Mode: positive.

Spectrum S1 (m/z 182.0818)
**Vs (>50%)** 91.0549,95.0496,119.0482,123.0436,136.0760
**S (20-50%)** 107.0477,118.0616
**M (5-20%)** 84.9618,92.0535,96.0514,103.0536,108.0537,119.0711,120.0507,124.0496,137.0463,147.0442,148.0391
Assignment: C9H11NO3, [M+H]+: Tyrosine or an isomer (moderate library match). NC(Cc1ccc(O)cc1)C(=O)O. (Carboxylic acids and derivatives). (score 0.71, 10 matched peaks). RT 0.4 min.
Peak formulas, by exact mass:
- m/z 91.0549 C7H7+ loss of C2H5NO3
- m/z 95.0496 C6H7O+ loss of C3H5NO2
- m/z 119.0482 C8H7O+ loss of CH5NO2
- m/z 123.0436 C7H7O2+ loss of C2H5NO
- m/z 136.0760 C8H10NO+ loss of CH2O2
- m/z 147.0442 C9H7O2+ loss of H2O + NH3

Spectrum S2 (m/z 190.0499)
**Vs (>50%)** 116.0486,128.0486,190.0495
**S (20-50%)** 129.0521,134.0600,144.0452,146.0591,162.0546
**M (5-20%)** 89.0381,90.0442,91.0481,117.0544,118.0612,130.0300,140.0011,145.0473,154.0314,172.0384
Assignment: Composition C10H8NO3+; not identified further. (p = 1.00). RT 1.5 min.
Ranked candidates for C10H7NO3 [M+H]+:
- 4-oxo-1H-quinoline-3-carboxylic acid, O=C(O)c1cnc2ccccc2c1O, p=0.07
- O=C(O)c1c[nH]c(=O)c2ccccc12, p=0.04
- not listed, p=0.89
Peak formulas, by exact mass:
- m/z 89.0381 C7H5+
- m/z 116.0486 C8H6N+ loss of C2H2O3
- m/z 128.0486 C9H6N+ loss of CH2O3
- m/z 134.0600 C8H8NO+ loss of C2O2
- m/z 144.0452 C9H6NO+ loss of CH2O2
- m/z 146.0591 C9H8NO+ loss of CO2
- m/z 162.0546 C9H8NO2+ loss of CO
- m/z 172.0384 C10H6NO2+ loss of H2O
- m/z 190.0495 C10H8NO3+ (precursor)

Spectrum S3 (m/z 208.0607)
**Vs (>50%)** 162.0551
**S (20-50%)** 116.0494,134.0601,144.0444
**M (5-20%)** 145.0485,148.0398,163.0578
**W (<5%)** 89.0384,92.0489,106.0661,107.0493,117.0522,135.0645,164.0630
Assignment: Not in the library, but it fragments like 2-oxo-1,2,3,4-tetrahydroquinoline-4-carboxylic acid (O=C1CC(C(=O)O)c2ccccc2N1) offset by +15.9949 = +O. Formula C10H9NO4, [M+H]+. The scaffold is a hypothesis. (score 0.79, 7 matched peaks). RT 1.7 min.
Peak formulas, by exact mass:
- m/z 107.0493 C7H7O+
- m/z 134.0601 C8H8NO+ loss of C2H2O3
- m/z 144.0444 C9H6NO+ loss of CH2O2 + H2O
- m/z 148.0398 C8H6NO2+ loss of C2H4O2
- m/z 162.0551 C9H8NO2+ loss of CH2O2

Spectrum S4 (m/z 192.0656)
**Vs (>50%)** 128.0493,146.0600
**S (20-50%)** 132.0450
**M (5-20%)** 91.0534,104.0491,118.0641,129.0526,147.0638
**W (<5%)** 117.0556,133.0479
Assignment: C10H9NO3, seen as [M+H]+. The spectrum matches (2-oxo-2,3-dihydro-1H-indol-3-yl)acetic acid, O=C(O)CC1C(=O)Nc2ccccc21 (MSI level 2). The spectrum does not separate it from 2-oxo-1,2,3,4-tetrahydroquinoline-4-carboxylic acid (O=C1CC(C(=O)O)c2ccccc2N1). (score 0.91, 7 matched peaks). RT 1.9 min.
Peak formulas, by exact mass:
- m/z 91.0534 C7H7+
- m/z 104.0491 C7H6N+ loss of C3H4O3
- m/z 118.0641 C8H8N+ loss of C2H2O3
- m/z 128.0493 C9H6N+ loss of CH2O2 + H2O
- m/z 132.0450 C8H6NO+ loss of C2H4O2
- m/z 146.0600 C9H8NO+ loss of CH2O2

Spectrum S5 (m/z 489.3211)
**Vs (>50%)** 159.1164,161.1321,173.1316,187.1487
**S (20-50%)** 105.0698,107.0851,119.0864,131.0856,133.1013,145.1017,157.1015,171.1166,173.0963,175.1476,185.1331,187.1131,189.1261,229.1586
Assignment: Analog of Bridgesigenin A (CC1(CO)CC2C3=CCC4C5(C)CCC(O)C(C)(C)C5CCC4(C)C3(C)C3CC2(CC1O)C(=O)O3); mass difference +1.9793, +O -CH2. So [M+H]+ of C29H44O6. The scaffold is a hypothesis. RT 2.3 min.
Peak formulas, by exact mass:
- m/z 105.0698 C8H9+
- m/z 107.0851 C8H11+
- m/z 119.0864 C9H11+
- m/z 131.0856 C10H11+
- m/z 133.1013 C10H13+
- m/z 145.1017 C11H13+
- m/z 157.1015 C12H13+
- m/z 159.1164 C12H15+
- m/z 161.1321 C12H17+
- m/z 171.1166 C13H15+
- m/z 173.0963 C12H13O+
- m/z 173.1316 C13H17+
- m/z 175.1476 C13H19+
- m/z 185.1331 C14H17+
- m/z 187.1487 C14H19+
- m/z 189.1261 C13H17O+
- m/z 229.1586 C16H21O+

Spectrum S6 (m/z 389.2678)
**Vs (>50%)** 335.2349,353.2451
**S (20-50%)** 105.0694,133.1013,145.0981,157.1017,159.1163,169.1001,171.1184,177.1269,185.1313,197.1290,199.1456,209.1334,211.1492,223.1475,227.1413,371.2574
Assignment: Composition C24H37O4+; not identified further. Likely class: Steroids and steroid derivatives. (p = 1.00). RT 2.3 min.
Peak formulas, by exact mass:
- m/z 105.0694 C8H9+
- m/z 133.1013 C10H13+
- m/z 157.1017 C12H13+
- m/z 159.1163 C12H15+
- m/z 169.1001 C13H13+
- m/z 177.1269 C12H17O+
- m/z 185.1313 C14H17+
- m/z 209.1334 C16H17+
- m/z 211.1492 C16H19+
- m/z 227.1413 C16H19O+
- m/z 335.2349 C24H31O+ loss of 3 H2O
- m/z 353.2451 C24H33O2+ loss of 2 H2O
- m/z 371.2574 C24H35O3+ loss of H2O

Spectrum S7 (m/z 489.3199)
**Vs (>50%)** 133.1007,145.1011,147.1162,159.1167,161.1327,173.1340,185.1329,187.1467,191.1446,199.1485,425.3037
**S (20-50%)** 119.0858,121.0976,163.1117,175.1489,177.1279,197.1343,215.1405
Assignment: Tentative composition C29H45O6+. (p = 0.69). RT 2.4 min.
Peak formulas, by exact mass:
- m/z 119.0858 C9H11+
- m/z 133.1007 C10H13+
- m/z 145.1011 C11H13+
- m/z 147.1162 C11H15+
- m/z 159.1167 C12H15+
- m/z 161.1327 C12H17+
- m/z 163.1117 C11H15O+
- m/z 175.1489 C13H19+
- m/z 177.1279 C12H17O+
- m/z 185.1329 C14H17+
- m/z 187.1467 C14H19+
- m/z 199.1485 C15H19+
- m/z 425.3037 C28H41O3+ loss of CH2O2 + H2O

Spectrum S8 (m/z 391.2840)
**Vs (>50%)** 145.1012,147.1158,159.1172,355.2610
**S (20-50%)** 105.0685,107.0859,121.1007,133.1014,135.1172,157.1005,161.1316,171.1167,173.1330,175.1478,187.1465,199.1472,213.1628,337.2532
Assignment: C24H39O4+; most likely C24H38O4 as [M+H]+. No structure assigned. Likely class: Steroids and steroid derivatives. (p = 0.80). RT 2.5 min.
Ranked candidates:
- CC(CCC(=O)O)C1CCC2C3CC(=O)C4CC(O)CCC4(C)C3CCC12C as [M+H]+, p=0.16
- 3beta,7beta-Dihydroxychol-5-en-24-oic Acid, CC(CCC(=O)O)C1CCC2C3C(O)C=C4CC(O)CCC4(C)C3CCC12C as [M+H]+, p=0.06
- Muricholic acid, CC(CCC(=O)O)C1CCC2C3C(O)C(O)C4CC(O)CCC4(C)C3CCC12C as [M+H-H2O]+, p=0.04
- 12alpha-hydroxy-3-oxo-5beta-cholan-24-oate, CC(CCC(=O)O)C1CCC2C3CCC4CC(=O)CCC4(C)C3CC(O)C12C as [M+H]+, p=0.04
- not listed, p=0.70
Peak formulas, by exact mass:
- m/z 107.0859 C8H11+
- m/z 121.1007 C9H13+
- m/z 133.1014 C10H13+
- m/z 135.1172 C10H15+
- m/z 145.1012 C11H13+
- m/z 147.1158 C11H15+
- m/z 157.1005 C12H13+
- m/z 159.1172 C12H15+
- m/z 161.1316 C12H17+
- m/z 171.1167 C13H15+
- m/z 173.1330 C13H17+
- m/z 175.1478 C13H19+
- m/z 199.1472 C15H19+
- m/z 213.1628 C16H21+
- m/z 337.2532 C24H33O+ loss of 3 H2O
- m/z 355.2610 C24H35O2+ loss of 2 H2O

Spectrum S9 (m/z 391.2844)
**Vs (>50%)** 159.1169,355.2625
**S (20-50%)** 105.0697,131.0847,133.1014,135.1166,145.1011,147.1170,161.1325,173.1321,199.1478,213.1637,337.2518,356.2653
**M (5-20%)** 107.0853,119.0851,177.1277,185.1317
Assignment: Composition C24H39O4+; not identified further. Likely class: Steroids and steroid derivatives. (p = 1.00). RT 2.5 min.
Peak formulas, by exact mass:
- m/z 105.0697 C8H9+
- m/z 107.0853 C8H11+
- m/z 119.0851 C9H11+
- m/z 131.0847 C10H11+
- m/z 133.1014 C10H13+
- m/z 135.1166 C10H15+
- m/z 145.1011 C11H13+
- m/z 147.1170 C11H15+
- m/z 159.1169 C12H15+
- m/z 161.1325 C12H17+
- m/z 173.1321 C13H17+
- m/z 177.1277 C12H17O+
- m/z 185.1317 C14H17+
- m/z 199.1478 C15H19+
- m/z 213.1637 C16H21+
- m/z 337.2518 C24H33O+ loss of 3 H2O
- m/z 355.2625 C24H35O2+ loss of 2 H2O

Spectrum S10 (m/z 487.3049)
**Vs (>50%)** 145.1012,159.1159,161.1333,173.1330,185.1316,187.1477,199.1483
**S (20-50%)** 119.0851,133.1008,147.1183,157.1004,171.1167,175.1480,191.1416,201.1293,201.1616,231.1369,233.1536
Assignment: Composition C29H43O6+; not identified further. (p = 1.00). RT 2.6 min.
Peak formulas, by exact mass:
- m/z 119.0851 C9H11+
- m/z 133.1008 C10H13+
- m/z 145.1012 C11H13+
- m/z 157.1004 C12H13+
- m/z 159.1159 C12H15+
- m/z 161.1333 C12H17+
- m/z 171.1167 C13H15+
- m/z 173.1330 C13H17+
- m/z 175.1480 C13H19+
- m/z 185.1316 C14H17+
- m/z 187.1477 C14H19+
- m/z 191.1416 C13H19O+
- m/z 199.1483 C15H19+
- m/z 231.1369 C15H19O2+
- m/z 233.1536 C15H21O2+

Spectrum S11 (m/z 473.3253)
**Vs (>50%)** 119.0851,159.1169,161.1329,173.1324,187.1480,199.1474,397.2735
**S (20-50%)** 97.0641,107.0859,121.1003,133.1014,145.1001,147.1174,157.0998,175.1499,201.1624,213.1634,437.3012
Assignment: Composition C29H45O5+; not identified further. (p = 1.00). RT 2.6 min.
Peak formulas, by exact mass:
- m/z 97.0641 C6H9O+
- m/z 107.0859 C8H11+
- m/z 119.0851 C9H11+
- m/z 121.1003 C9H13+
- m/z 133.1014 C10H13+
- m/z 145.1001 C11H13+
- m/z 147.1174 C11H15+
- m/z 159.1169 C12H15+
- m/z 161.1329 C12H17+
- m/z 173.1324 C13H17+
- m/z 187.1480 C14H19+
- m/z 199.1474 C15H19+
- m/z 201.1624 C15H21+
- m/z 213.1634 C16H21+
- m/z 397.2735 C26H37O3+ loss of C3H8O2

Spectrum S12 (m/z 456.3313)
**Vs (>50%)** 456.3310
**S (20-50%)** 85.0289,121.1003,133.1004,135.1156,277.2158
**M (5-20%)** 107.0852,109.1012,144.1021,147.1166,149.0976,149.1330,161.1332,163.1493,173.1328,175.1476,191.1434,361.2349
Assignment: Fragments are those of a acylcarnitine. Mass fits CAR 18:2;O2, C25H45NO6, as [M+H]+. RT 2.8 min.
Peak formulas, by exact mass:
- m/z 85.0289 C4H5O2+
- m/z 107.0852 C8H11+
- m/z 109.1012 C8H13+
- m/z 121.1003 C9H13+
- m/z 133.1004 C10H13+
- m/z 144.1021 C7H14NO2+
- m/z 147.1166 C11H15+
- m/z 149.1330 C11H17+
- m/z 161.1332 C12H17+
- m/z 173.1328 C13H17+
- m/z 175.1476 C13H19+
- m/z 191.1434 C13H19O+
- m/z 277.2158 C18H29O2+
- m/z 361.2349 C22H33O4+ loss of C3H13NO2
- m/z 456.3310 C25H46NO6+ (precursor)

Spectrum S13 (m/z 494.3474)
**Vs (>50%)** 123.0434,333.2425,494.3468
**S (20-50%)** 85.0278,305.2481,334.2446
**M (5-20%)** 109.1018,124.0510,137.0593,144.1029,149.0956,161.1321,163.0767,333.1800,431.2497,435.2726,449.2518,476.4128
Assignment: Level 3: CAR 21:4;O2 | C28H47NO6 | [M+H]+. Only the carbons, unsaturation and extra oxygens of the chain are known. RT 2.9 min.
Peak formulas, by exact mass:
- m/z 85.0278 C4H5O2+
- m/z 109.1018 C8H13+
- m/z 123.0434 C7H7O2+
- m/z 124.0510 C7H8O2+•
- m/z 137.0593 C8H9O2+
- m/z 149.0956 C10H13O+
- m/z 161.1321 C12H17+
- m/z 305.2481 C20H33O2+
- m/z 333.2425 C21H33O3+
- m/z 435.2726 C25H39O6+ loss of C3H9N
- m/z 494.3468 C28H48NO6+ (precursor)

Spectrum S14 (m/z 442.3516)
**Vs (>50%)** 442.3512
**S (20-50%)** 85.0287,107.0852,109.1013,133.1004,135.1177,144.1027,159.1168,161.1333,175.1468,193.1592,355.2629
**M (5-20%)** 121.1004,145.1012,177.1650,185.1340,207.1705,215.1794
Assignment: Fragments are those of a acylcarnitine. Mass fits CAR 18:1;O, C25H47NO5, as [M+H]+. Only the carbons, unsaturation and extra oxygens of the chain are known. RT 3.0 min.
Peak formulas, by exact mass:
- m/z 85.0287 C4H5O2+
- m/z 107.0852 C8H11+
- m/z 109.1013 C8H13+
- m/z 121.1004 C9H13+
- m/z 133.1004 C10H13+
- m/z 144.1027 C7H14NO2+
- m/z 145.1012 C11H13+
- m/z 159.1168 C12H15+
- m/z 175.1468 C13H19+
- m/z 193.1592 C13H21O+
- m/z 215.1794 C16H23+
- m/z 442.3512 C25H48NO5+ (precursor)

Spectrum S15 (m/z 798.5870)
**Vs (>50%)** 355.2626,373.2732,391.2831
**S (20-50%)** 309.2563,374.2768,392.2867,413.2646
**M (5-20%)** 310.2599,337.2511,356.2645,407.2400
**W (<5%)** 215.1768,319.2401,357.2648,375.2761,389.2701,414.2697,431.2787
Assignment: Composition C48H80NO8+; not identified further. This ion alone may not settle the call. (p = 0.98). RT 3.0 min.
Peak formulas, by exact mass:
- m/z 309.2563 C23H33+
- m/z 337.2511 C24H33O+
- m/z 355.2626 C24H35O2+
- m/z 373.2732 C24H37O3+
- m/z 391.2831 C24H39O4+
- m/z 407.2400 C23H35O6+
- m/z 431.2787 C26H39O5+

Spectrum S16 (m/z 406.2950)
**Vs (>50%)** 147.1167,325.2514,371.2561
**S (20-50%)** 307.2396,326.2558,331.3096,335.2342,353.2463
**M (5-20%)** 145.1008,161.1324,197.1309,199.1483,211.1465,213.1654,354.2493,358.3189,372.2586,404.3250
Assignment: C24H40NO4+; most likely C24H36O4 as [M+NH4]+. No structure assigned. Likely class: Steroids and steroid derivatives. (p = 0.95). RT 3.0 min.
Ranked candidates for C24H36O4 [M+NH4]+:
- 3,12-Diketocholanic acid, CC(CCC(=O)O)C1CCC2C3CCC4CC(=O)CCC4(C)C3CC(=O)C12C, p=0.45
- 3,7-Diketocholanic acid, CC(CCC(=O)O)C1CCC2C3C(=O)CC4CC(=O)CCC4(C)C3CCC12C, p=0.07
- not listed, p=0.48
Peak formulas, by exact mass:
- m/z 145.1008 C11H13+
- m/z 147.1167 C11H15+
- m/z 161.1324 C12H17+
- m/z 199.1483 C15H19+
- m/z 211.1465 C16H19+
- m/z 325.2514 C23H33O+ loss of CH7NO3
- m/z 353.2463 C24H33O2+ loss of 2 H2O + NH3
- m/z 371.2561 C24H35O3+ loss of H2O + NH3

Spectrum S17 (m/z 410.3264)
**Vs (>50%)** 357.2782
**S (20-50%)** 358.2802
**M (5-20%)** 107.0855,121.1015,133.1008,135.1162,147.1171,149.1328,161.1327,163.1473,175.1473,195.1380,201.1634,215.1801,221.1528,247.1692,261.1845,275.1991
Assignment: Formula C24H40O4, ion [M+NH4]+. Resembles Deoxycholic acid (CC(CCC(=O)O)C1CCC2C3CCC4CC(O)CCC4(C)C3CC(O)C12C) but not peak for peak; possibly an isomer. The spectrum does not separate it from ChenoDeoxyCholic acid (CC(CCC(=O)O)C1CCC2C3C(O)CC4CC(O)CCC4(C)C3CCC12C). Compound class: Lipids and lipid-like molecules > Steroids and steroid derivatives. RT 3.2 min.
Peak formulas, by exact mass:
- m/z 107.0855 C8H11+
- m/z 121.1015 C9H13+
- m/z 133.1008 C10H13+
- m/z 135.1162 C10H15+
- m/z 147.1171 C11H15+
- m/z 149.1328 C11H17+
- m/z 161.1327 C12H17+
- m/z 163.1473 C12H19+
- m/z 175.1473 C13H19+
- m/z 195.1380 C12H19O2+
- m/z 201.1634 C15H21+
- m/z 215.1801 C16H23+
- m/z 221.1528 C14H21O2+
- m/z 357.2782 C24H37O2+ loss of 2 H2O + NH3

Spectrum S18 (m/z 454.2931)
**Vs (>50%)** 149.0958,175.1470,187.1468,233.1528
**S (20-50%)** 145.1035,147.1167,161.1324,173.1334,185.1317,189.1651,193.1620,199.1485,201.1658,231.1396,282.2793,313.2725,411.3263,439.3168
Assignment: Lipid: LPE 16:0 (C21H44NO7P, [M+H]+). RT 3.5 min.
Peak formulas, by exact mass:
- m/z 147.1167 C11H15+
- m/z 149.0958 C10H13O+
- m/z 161.1324 C12H17+
- m/z 175.1470 C13H19+
- m/z 185.1317 C14H17+
- m/z 187.1468 C14H19+
- m/z 199.1485 C15H19+
- m/z 233.1528 C15H21O2+
- m/z 282.2793 C18H36NO+
- m/z 313.2725 C19H37O3+

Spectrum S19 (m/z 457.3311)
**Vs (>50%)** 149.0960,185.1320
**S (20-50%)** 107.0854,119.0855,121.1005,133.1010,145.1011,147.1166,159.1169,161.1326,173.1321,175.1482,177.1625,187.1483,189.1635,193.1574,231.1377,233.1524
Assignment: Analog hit: Platanic acid | CC(=O)C1CCC2(C(=O)O)CCC3(C)C(CCC4C5(C)CCC(O)C(C)(C)C5CCC43C)C12 | [M+H]+ | delta -2.0157 | -H2. Formula C29H44O4, [M+H]+. Treat the relationship as a lead only. RT 3.5 min.
Peak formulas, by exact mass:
- m/z 107.0854 C8H11+
- m/z 119.0855 C9H11+
- m/z 121.1005 C9H13+
- m/z 133.1010 C10H13+
- m/z 145.1011 C11H13+
- m/z 147.1166 C11H15+
- m/z 159.1169 C12H15+
- m/z 161.1326 C12H17+
- m/z 173.1321 C13H17+
- m/z 175.1482 C13H19+
- m/z 177.1625 C13H21+
- m/z 185.1320 C14H17+
- m/z 187.1483 C14H19+
- m/z 189.1635 C14H21+
- m/z 231.1377 C15H19O2+
- m/z 233.1524 C15H21O2+

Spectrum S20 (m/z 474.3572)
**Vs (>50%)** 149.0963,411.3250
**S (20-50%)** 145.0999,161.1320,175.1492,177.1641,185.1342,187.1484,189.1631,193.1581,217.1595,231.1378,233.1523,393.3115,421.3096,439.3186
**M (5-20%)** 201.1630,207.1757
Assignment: C29H48NO4+; most likely C29H44O4 as [M+NH4]+. No structure assigned. (p = 0.98). RT 3.5 min.
Ranked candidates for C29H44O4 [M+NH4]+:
- CC(C)=CCCC1=C2C(CC3(C)C2CC(O)C2C4(C)CCC(O)C(C)C4CCC23C)OC1=O, p=0.06
- 30-Norhederagenin, C=C1CCC2(C(=O)O)CCC3(C)C(=CCC4C5(C)CCC(O)C(C)(CO)C5CCC43C)C2C1, p=0.03
- CC1CCCC2(C(=O)O)CCC3(C)C(=CCC4C5(C)CC(=O)C(O)C(C)(C)C5CCC43C)C12, p=0.03
- not listed, p=0.88
Peak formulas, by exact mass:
- m/z 149.0963 C10H13O+
- m/z 161.1320 C12H17+
- m/z 177.1641 C13H21+
- m/z 187.1484 C14H19+
- m/z 189.1631 C14H21+
- m/z 193.1581 C13H21O+
- m/z 201.1630 C15H21+
- m/z 217.1595 C15H21O+
- m/z 231.1378 C15H19O2+
- m/z 233.1523 C15H21O2+
- m/z 411.3250 C28H43O2+ loss of CH5NO2
- m/z 421.3096 C29H41O2+ loss of 2 H2O + NH3
- m/z 439.3186 C29H43O3+ loss of H2O + NH3

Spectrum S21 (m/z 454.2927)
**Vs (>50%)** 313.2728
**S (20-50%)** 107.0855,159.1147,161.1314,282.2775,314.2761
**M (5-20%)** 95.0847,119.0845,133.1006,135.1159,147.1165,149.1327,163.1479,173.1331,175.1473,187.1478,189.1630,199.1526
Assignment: Level 3: LPE 16:0 | C21H44NO7P | [M+H]+. Branching and the place of the chain on the backbone are not determined. RT 3.6 min.
Peak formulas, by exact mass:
- m/z 95.0847 C7H11+
- m/z 107.0855 C8H11+
- m/z 119.0845 C9H11+
- m/z 133.1006 C10H13+
- m/z 135.1159 C10H15+
- m/z 147.1165 C11H15+
- m/z 149.1327 C11H17+
- m/z 161.1314 C12H17+
- m/z 163.1479 C12H19+
- m/z 173.1331 C13H17+
- m/z 175.1473 C13H19+
- m/z 187.1478 C14H19+
- m/z 189.1630 C14H21+
- m/z 282.2775 C18H36NO+
- m/z 313.2728 C19H37O3+

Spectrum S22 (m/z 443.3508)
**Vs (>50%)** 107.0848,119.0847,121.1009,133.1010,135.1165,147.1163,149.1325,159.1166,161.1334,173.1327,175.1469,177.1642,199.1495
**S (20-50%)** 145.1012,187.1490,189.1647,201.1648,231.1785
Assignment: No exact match. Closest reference: Soyaspongenol C, CC1(C)C=CC2(C)CCC3(C)C(=CCC4C5(C)CCC(O)C(C)(CO)C5CCC43C)C2C1 ([M+H]+ 441.3727), shifted by +1.9793 (+O -CH2). Formula C29H46O3, [M+H]+. Treat the relationship as a lead only. RT 3.8 min.
Peak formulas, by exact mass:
- m/z 107.0848 C8H11+
- m/z 119.0847 C9H11+
- m/z 121.1009 C9H13+
- m/z 133.1010 C10H13+
- m/z 135.1165 C10H15+
- m/z 145.1012 C11H13+
- m/z 147.1163 C11H15+
- m/z 149.1325 C11H17+
- m/z 159.1166 C12H15+
- m/z 173.1327 C13H17+
- m/z 175.1469 C13H19+
- m/z 177.1642 C13H21+
- m/z 187.1490 C14H19+
- m/z 189.1647 C14H21+
- m/z 201.1648 C15H21+

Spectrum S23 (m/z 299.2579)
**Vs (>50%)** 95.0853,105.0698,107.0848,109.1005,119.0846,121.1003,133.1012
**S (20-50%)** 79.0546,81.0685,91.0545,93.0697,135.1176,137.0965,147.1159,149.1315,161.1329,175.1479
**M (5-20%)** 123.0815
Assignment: C18H35O3+; most likely C18H34O3 as [M+H]+. No structure assigned. (p = 0.86). RT 3.9 min.
Peak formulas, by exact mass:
- m/z 79.0546 C6H7+
- m/z 91.0545 C7H7+
- m/z 93.0697 C7H9+
- m/z 95.0853 C7H11+
- m/z 105.0698 C8H9+
- m/z 107.0848 C8H11+
- m/z 109.1005 C8H13+
- m/z 119.0846 C9H11+
- m/z 121.1003 C9H13+
- m/z 133.1012 C10H13+
- m/z 135.1176 C10H15+
- m/z 137.0965 C9H13O+
- m/z 147.1159 C11H15+
- m/z 149.1315 C11H17+
- m/z 161.1329 C12H17+

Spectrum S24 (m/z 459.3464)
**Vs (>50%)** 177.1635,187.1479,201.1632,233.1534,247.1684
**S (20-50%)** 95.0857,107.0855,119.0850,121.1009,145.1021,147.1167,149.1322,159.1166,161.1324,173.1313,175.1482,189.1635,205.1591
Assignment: C29H47O4+; most likely C29H46O4 as [M+H]+. No structure assigned. Likely class: Prenol lipids. (p = 0.99). RT 3.9 min.
Peak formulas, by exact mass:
- m/z 95.0857 C7H11+
- m/z 107.0855 C8H11+
- m/z 119.0850 C9H11+
- m/z 121.1009 C9H13+
- m/z 147.1167 C11H15+
- m/z 149.1322 C11H17+
- m/z 159.1166 C12H15+
- m/z 161.1324 C12H17+
- m/z 173.1313 C13H17+
- m/z 175.1482 C13H19+
- m/z 177.1635 C13H21+
- m/z 187.1479 C14H19+
- m/z 189.1635 C14H21+
- m/z 201.1632 C15H21+
- m/z 205.1591 C14H21O+
- m/z 233.1534 C15H21O2+
- m/z 247.1684 C16H23O2+

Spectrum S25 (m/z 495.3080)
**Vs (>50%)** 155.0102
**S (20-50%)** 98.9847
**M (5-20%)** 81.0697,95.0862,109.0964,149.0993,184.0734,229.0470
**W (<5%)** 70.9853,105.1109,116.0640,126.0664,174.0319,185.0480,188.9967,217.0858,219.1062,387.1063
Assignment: Composition C24H48O8P+; not identified further. (p = 0.96). RT 4.0 min.
Peak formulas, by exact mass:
- m/z 81.0697 C6H9+
- m/z 95.0862 C7H11+
- m/z 98.9847 H4O4P+
- m/z 155.0102 C3H8O5P+
- m/z 184.0734 C9H12O4+•
- m/z 229.0470 C6H14O7P+

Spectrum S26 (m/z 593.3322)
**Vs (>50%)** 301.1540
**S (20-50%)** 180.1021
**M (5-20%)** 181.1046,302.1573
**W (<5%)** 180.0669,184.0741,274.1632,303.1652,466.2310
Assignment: Composition C33H45N4O6+; not identified further. Likely class: Tetrapyrroles and derivatives. (p = 1.00). RT 4.1 min.
Peak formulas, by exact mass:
- m/z 180.1021 C10H14NO2+
- m/z 301.1540 C17H21N2O3+

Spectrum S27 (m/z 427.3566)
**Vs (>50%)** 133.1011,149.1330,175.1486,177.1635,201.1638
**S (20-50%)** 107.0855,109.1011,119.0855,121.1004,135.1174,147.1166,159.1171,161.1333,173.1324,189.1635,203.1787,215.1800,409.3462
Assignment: Composition C29H47O2+; not identified further. (p = 1.00). RT 4.5 min.
Peak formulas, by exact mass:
- m/z 107.0855 C8H11+
- m/z 109.1011 C8H13+
- m/z 119.0855 C9H11+
- m/z 121.1004 C9H13+
- m/z 133.1011 C10H13+
- m/z 135.1174 C10H15+
- m/z 147.1166 C11H15+
- m/z 149.1330 C11H17+
- m/z 159.1171 C12H15+
- m/z 173.1324 C13H17+
- m/z 175.1486 C13H19+
- m/z 177.1635 C13H21+
- m/z 189.1635 C14H21+
- m/z 201.1638 C15H21+
- m/z 203.1787 C15H23+
- m/z 215.1800 C16H23+
- m/z 409.3462 C29H45O+ loss of H2O

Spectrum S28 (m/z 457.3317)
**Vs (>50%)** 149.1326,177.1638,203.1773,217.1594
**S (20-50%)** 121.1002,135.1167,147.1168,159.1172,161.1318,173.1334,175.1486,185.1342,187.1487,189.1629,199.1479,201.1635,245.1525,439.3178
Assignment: C29H45O4+; most likely C29H44O4 as [M+H]+. No structure assigned. (p = 0.80). RT 4.6 min.
Peak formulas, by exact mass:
- m/z 121.1002 C9H13+
- m/z 135.1167 C10H15+
- m/z 147.1168 C11H15+
- m/z 149.1326 C11H17+
- m/z 159.1172 C12H15+
- m/z 161.1318 C12H17+
- m/z 175.1486 C13H19+
- m/z 177.1638 C13H21+
- m/z 187.1487 C14H19+
- m/z 189.1629 C14H21+
- m/z 199.1479 C15H19+
- m/z 201.1635 C15H21+
- m/z 217.1594 C15H21O+
- m/z 245.1525 C16H21O2+
- m/z 439.3178 C29H43O3+ loss of H2O

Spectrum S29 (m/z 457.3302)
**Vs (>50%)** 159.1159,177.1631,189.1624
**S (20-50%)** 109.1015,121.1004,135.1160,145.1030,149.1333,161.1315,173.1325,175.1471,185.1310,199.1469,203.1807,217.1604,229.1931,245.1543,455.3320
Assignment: C29H45O4+; most likely C29H44O4 as [M+H]+. No structure assigned. (p = 0.79). RT 4.6 min.
Peak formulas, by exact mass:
- m/z 109.1015 C8H13+
- m/z 121.1004 C9H13+
- m/z 135.1160 C10H15+
- m/z 159.1159 C12H15+
- m/z 161.1315 C12H17+
- m/z 173.1325 C13H17+
- m/z 175.1471 C13H19+
- m/z 177.1631 C13H21+
- m/z 189.1624 C14H21+
- m/z 199.1469 C15H19+
- m/z 245.1543 C16H21O2+

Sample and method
Organism: Mus musculus
Mass spectrometer: impact
Genotype: ApoE knockout
Material: feces
Title: ApoE-Knockout Mice Hypoxia Antibiotics
